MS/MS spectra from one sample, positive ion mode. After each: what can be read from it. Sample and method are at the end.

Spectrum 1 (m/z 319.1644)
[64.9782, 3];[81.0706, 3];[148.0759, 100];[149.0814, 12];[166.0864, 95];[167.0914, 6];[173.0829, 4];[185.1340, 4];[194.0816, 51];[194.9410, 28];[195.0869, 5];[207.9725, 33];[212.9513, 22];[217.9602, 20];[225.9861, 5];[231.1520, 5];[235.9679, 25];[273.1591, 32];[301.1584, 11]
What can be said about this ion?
Peaks explained: 194.0816 C10H12NO3+, 166.0864 C9H12NO2+, 148.0759 C9H10NO+. Ion C17H23N2O4+, likely [M+H]+ of C17H22N2O4; structure open. tR 2.2 min.

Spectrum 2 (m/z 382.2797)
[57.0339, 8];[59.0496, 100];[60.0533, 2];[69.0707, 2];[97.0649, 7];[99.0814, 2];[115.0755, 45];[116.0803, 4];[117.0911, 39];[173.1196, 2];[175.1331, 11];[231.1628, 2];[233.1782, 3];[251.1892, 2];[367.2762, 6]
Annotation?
Main product ions: 175.1331 C9H19O3+, 117.0911 C6H13O2+, 115.0755 C6H11O2+, 97.0649 C6H9O+, 59.0496 C3H7O+, 57.0339 C3H5O+. Ion C18H40NO7+, likely [M+NH4]+ of C18H36O7; structure open. tR 2.4 min.

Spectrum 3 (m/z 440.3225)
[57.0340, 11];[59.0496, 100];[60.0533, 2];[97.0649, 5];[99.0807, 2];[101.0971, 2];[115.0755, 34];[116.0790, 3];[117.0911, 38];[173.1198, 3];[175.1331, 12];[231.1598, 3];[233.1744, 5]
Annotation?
Fragment formulas: 117.0911 C6H13O2+, 115.0755 C6H11O2+, 59.0496 C3H7O+. Ion C21H46NO8+, likely [M+NH4]+ of C21H42O8; structure open. Likely class: Organooxygen compounds. tR 2.6 min.
Structure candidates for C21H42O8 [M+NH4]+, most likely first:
CC(O)COC(C)COC(C)COC(C)COC(C)COC(C)COCC1CO1 (in silico), p=10%
CC(=O)COC(C)COC(C)COC(C)COC(C)COC(C)COC(C)CO (in silico), p=3%
other, p=87%

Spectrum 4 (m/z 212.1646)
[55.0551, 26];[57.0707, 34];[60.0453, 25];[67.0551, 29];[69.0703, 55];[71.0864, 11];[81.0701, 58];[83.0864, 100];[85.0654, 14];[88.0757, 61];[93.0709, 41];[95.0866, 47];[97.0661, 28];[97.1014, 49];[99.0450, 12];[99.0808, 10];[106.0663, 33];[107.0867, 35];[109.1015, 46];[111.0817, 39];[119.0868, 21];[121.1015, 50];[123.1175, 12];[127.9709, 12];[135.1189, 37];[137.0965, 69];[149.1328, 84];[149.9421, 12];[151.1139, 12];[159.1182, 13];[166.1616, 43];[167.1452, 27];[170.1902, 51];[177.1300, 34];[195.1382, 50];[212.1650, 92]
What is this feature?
Main product ions: 149.1328 C11H17+, 137.0965 C9H13O+, 83.0864 C6H11+, 81.0701 C6H9+. Composition C12H22NO2+; not identified further. tR 2.4 min.

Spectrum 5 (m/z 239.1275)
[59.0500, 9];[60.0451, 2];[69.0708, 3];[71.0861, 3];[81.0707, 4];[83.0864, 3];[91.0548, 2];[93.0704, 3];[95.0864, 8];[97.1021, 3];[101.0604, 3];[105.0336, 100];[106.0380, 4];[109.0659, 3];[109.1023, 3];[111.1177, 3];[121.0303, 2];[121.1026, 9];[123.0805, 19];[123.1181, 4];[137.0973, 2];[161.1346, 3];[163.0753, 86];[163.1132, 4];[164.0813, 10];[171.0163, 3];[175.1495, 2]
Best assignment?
Assigned ions: 163.0753 C10H11O2+, 123.0805 C8H11O+, 121.1026 C9H13+, 105.0336 C7H5O+. Ion C13H19O4+, likely [M+H]+ of C13H18O4; structure open. tR 2.6 min.
Structure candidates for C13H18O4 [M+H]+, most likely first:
2-[2-(2-methoxyethoxy)ethoxy]-1-phenylethanone, COCCOCCOCC(=O)c1ccccc1, p=14%
1-(2-hydroxypropoxy)propan-2-yl benzoate, CC(O)COCC(C)OC(=O)c1ccccc1, p=9%
other, p=77%

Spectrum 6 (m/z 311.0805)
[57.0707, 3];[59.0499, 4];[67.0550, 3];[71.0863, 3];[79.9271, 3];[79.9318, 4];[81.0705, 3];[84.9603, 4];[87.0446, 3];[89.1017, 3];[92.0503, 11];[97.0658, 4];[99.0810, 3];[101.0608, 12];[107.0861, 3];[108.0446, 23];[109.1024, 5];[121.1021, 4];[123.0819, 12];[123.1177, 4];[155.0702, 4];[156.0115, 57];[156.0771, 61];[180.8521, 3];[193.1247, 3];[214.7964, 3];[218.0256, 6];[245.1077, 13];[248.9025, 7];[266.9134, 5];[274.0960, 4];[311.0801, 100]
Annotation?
Fragments: 156.0771 C6H10N3O2+, 156.0115 C6H6NO2S+, 108.0446 C6H6NO+, 92.0503 C6H6N+. Tentative: Sulfadimethoxine (C12H14N4O4S, [M+H]+), COc1cc(NS(=O)(=O)c2ccc(N)cc2)nc(OC)n1, or a close isomer. The isomer Sulfadoxine (COc1ncnc(NS(=O)(=O)c2ccc(N)cc2)c1OC) fits about as well. Belongs to Benzene and substituted derivatives. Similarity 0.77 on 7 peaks. tR 2.4 min.

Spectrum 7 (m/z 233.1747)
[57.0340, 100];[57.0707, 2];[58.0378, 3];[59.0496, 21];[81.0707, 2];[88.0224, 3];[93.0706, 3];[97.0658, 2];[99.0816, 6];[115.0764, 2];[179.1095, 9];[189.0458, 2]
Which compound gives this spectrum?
Fragments: 99.0816 C6H11O+, 59.0496 C3H7O+, 57.0340 C3H5O+. Composition C12H25O4+; not identified further. tR 2.3 min.
Structure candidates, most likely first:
C=CCOCC(C)OCC(C)OCC(C)O as [M+H]+, p=15%
Tetrapropylene glycol, CC(O)COC(C)COC(C)COC(C)CO as [M+H-H2O]+, p=5%
other, p=80%

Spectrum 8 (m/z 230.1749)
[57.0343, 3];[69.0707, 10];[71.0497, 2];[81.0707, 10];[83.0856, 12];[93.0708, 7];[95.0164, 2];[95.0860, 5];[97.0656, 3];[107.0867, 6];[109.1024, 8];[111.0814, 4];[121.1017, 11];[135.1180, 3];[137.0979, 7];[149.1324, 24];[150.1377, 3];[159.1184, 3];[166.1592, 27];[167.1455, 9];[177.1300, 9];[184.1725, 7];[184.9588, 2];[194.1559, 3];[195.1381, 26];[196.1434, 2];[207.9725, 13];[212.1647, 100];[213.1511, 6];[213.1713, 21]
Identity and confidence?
Peaks explained: 212.1647 C12H22NO2+, 195.1381 C12H19O2+, 166.1592 C11H20N+, 149.1324 C11H17+. Ion C12H24NO3+, likely [M+H]+ of C12H23NO3; structure open. Likely class: Fatty Acyls. tR 2.4 min.
Structure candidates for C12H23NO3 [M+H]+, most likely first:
12-amino-12-oxododecanoic acid, NC(=O)CCCCCCCCCCC(=O)O (in silico), p=21%
other, p=79%

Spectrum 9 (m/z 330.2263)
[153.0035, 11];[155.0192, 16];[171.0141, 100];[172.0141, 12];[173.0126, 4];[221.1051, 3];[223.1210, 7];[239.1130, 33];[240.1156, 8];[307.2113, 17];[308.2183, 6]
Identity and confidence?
Unassigned. tR 2.3 min.

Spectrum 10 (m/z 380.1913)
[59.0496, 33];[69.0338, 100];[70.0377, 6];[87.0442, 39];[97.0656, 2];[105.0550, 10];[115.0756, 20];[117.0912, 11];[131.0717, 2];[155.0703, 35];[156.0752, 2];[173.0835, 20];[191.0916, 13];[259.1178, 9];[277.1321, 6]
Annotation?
Peaks explained: 87.0442 C4H7O2+, 69.0338 C4H5O+. Composition C16H30NO9+; not identified further. Likely class: Carboxylic acids and derivatives. tR 2.4 min.

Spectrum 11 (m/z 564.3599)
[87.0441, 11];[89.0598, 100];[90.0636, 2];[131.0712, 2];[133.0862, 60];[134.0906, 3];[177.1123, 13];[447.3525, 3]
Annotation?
Assigned ions: 177.1123 C8H17O4+, 133.0862 C6H13O3+, 89.0598 C4H9O2+, 87.0441 C4H7O2+. Tentative: dodecaethylene glycol (C24H50O13, [M+NH4]+), OCCOCCOCCOCCOCCOCCOCCOCCOCCOCCOCCOCCO, or a close isomer. tR 1.9 min.

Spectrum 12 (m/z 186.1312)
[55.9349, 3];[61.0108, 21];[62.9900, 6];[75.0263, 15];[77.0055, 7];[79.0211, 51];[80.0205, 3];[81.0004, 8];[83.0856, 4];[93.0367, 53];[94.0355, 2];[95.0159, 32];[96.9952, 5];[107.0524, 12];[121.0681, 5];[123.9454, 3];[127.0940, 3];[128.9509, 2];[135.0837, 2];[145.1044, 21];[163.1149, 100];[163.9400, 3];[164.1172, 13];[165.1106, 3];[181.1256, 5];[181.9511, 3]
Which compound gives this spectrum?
No confident match or formula. tR 2.1 min.

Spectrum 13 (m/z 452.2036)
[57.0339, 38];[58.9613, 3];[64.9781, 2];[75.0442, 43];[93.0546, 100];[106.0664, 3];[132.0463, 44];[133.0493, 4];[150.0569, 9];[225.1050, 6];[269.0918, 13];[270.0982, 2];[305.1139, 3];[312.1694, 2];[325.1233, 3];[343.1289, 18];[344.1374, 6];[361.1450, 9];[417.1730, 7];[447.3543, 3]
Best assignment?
Main product ions: 132.0463 C8H6NO+, 93.0546 C3H9O3+, 75.0442 C3H7O2+, 57.0339 C3H5O+. Ion C21H30N3O8+, likely [M+NH4]+ of C21H26N2O8; structure open. Likely class: Benzene and substituted derivatives. tR 2.2 min.
Structure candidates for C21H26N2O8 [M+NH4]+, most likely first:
O=C(Nc1ccc(Cc2ccc(NC(=O)OCC(O)CO)cc2)cc1)OCC(O)CO (in silico), p=21%
O=C(Nc1ccc(Cc2ccc(NC(=O)OC(CO)CO)cc2)cc1)OC(CO)CO, p=6%
other, p=73%

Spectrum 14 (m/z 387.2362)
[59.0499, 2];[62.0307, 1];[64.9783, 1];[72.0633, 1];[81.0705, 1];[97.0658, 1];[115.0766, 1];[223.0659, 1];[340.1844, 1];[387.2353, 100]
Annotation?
Ion C18H36NaO7+, likely [M+Na]+ of C18H36O7; structure open. Likely class: Organooxygen compounds. Another ion of the same compound would help confirm this. tR 2.4 min.

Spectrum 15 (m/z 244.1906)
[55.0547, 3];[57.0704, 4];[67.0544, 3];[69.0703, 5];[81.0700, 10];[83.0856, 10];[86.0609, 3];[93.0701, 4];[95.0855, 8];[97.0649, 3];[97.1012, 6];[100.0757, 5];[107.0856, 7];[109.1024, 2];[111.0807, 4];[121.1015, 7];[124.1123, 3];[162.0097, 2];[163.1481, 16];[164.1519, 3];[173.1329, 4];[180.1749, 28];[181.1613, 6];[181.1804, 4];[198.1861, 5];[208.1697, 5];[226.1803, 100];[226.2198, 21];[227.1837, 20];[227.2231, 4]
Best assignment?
Main product ions: 226.1803 C13H24NO2+, 180.1749 C12H22N+, 163.1481 C12H19+, 95.0855 C7H11+, 83.0856 C6H11+, 81.0700 C6H9+. Ion C13H26NO3+, likely [M+H]+ of C13H25NO3; structure open. tR 2.6 min.
Structure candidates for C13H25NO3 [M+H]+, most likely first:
12-formamidododecanoic acid, O=CNCCCCCCCCCCCC(=O)O, p=20%
N-Undecanoylglycine, CCCCCCCCCCC(=O)NCC(=O)O, p=10%
other, p=70%

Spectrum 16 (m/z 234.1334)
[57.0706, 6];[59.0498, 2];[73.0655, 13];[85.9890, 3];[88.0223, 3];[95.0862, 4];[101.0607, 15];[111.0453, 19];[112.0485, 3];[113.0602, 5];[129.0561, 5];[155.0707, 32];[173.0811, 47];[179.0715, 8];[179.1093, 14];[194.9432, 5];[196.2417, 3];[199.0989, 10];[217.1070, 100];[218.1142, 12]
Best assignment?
Fragments: 217.1070 C10H17O5+, 173.0811 C8H13O4+, 155.0707 C8H11O3+, 111.0453 C6H7O2+, 101.0607 C5H9O2+, 73.0655 C4H9O+. Composition C10H20NO5+; not identified further. tR 2.0 min.

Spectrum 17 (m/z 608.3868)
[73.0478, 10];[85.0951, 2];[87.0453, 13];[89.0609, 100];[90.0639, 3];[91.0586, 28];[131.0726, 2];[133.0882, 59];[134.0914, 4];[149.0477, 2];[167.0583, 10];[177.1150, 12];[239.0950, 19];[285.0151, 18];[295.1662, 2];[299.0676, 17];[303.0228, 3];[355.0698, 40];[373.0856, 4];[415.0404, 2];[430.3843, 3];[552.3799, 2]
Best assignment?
Fragment formulas: 89.0609 C4H9O2+, 87.0453 C4H7O2+. Composition C26H58NO14+; not identified further. Likely class: Organooxygen compounds. tR 2.0 min.

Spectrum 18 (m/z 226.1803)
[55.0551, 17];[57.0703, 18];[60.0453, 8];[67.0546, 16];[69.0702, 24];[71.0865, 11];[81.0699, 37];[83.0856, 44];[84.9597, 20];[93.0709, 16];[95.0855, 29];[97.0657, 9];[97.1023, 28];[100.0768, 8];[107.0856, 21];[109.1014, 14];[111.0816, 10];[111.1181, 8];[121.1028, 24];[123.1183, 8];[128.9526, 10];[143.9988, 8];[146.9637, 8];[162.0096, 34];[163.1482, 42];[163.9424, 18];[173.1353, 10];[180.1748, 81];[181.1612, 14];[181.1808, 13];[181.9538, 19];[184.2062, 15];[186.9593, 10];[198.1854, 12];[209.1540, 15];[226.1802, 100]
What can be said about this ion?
Assigned ions: 180.1748 C12H22N+, 163.1482 C12H19+, 83.0856 C6H11+. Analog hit: FA 13:1;O2 | [M+H-H2O]+ | delta -0.9840 | +HN -O. That gives C13H24NO2+. The scaffold is a hypothesis. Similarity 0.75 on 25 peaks. Co-elutes with scan 15, which gives this ion as a fragment: possibly formed in the source. tR 2.6 min.

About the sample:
Instrument: Q-Exactive
Study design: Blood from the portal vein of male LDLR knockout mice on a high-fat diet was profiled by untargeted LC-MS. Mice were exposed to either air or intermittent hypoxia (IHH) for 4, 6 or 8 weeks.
Run type: blank
Method: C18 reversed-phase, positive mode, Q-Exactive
Data set: Mouse Blood Metabolites
